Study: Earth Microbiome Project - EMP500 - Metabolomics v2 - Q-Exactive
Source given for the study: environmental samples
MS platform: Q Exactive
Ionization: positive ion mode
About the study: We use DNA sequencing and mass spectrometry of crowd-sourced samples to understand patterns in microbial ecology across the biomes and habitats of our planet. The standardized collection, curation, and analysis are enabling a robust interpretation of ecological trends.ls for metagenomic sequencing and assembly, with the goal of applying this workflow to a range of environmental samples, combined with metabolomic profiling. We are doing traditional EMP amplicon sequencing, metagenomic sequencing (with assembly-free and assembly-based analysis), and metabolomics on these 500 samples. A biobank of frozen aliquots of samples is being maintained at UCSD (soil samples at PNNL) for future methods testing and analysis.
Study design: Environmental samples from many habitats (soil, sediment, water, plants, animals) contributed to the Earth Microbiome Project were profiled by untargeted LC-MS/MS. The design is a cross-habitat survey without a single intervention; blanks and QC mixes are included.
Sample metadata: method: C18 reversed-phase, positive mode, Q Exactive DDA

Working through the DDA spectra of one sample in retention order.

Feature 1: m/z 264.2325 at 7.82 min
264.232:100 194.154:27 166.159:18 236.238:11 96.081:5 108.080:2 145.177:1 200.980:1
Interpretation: Fragment formulas: 236.238 C16H30N+, 194.154 C12H20NO+, 166.159 C11H20N+, 96.081 C6H10N+. The ion is C17H30NO+. (p = 0.98)

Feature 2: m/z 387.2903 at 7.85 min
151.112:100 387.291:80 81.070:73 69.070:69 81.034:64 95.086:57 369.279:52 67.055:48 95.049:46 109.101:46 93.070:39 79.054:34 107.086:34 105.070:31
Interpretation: Peaks explained: 369.279 C25H37O2+, 151.112 C10H15O+, 95.086 C7H11+, 81.070 C6H9+, 81.034 C5H5O+, 69.070 C5H9+. Ion formula probably C25H39O3+. (p = 0.53)

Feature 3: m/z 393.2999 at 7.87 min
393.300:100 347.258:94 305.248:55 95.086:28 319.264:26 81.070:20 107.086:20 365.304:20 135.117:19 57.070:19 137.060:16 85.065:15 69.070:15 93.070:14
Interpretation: Fragments: 347.258 C22H35O3+, 305.248 C20H33O2+. The ion is C24H41O4+. (p = 0.99)

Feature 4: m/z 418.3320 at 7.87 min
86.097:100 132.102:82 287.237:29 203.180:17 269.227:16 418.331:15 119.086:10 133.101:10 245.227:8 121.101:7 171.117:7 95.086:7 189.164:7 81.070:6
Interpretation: Ion C26H44NO3+, likely [M+H]+ of C26H43NO3; structure open. (p = 0.96)

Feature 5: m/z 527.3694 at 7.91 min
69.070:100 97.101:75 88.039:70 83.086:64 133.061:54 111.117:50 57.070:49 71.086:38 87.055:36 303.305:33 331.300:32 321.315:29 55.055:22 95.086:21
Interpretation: Formula only (level 4): ion C28H51N2O7+; adduct uncertain.

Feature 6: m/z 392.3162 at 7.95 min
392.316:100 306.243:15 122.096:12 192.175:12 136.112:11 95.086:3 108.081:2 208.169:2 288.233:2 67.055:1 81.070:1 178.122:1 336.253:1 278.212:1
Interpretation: Fragment formulas: 306.243 C19H32NO2+, 192.175 C13H22N+, 122.096 C8H12N+. The ion is C24H42NO3+. (p = 0.96)

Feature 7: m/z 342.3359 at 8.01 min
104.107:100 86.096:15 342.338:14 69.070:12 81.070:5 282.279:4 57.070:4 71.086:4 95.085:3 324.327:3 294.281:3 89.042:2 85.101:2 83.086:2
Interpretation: Peaks explained: 104.107 C5H14NO+, 86.096 C5H12N+, 81.070 C6H9+, 69.070 C5H9+. Level 3: related to the [M+H]+ ion of Palmitoylethanolamide, CCCCCCCCCCCCCCCC(=O)NCCO, with +C3H6 (+42.0470 Da). So [M+H]+ of C21H43NO2. Likely change: C3H6 more (longer chain). The link is tentative.

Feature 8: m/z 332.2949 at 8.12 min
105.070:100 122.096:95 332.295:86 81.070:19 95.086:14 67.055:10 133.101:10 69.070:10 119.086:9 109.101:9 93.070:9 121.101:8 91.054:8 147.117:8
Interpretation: C22H37NO, [M+H]+: phenylethylamide 331 or an isomer (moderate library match). CCCCCCCCCCCCCC(=O)NCCc1ccccc1 Branching and double-bond position are not determined by this spectrum.
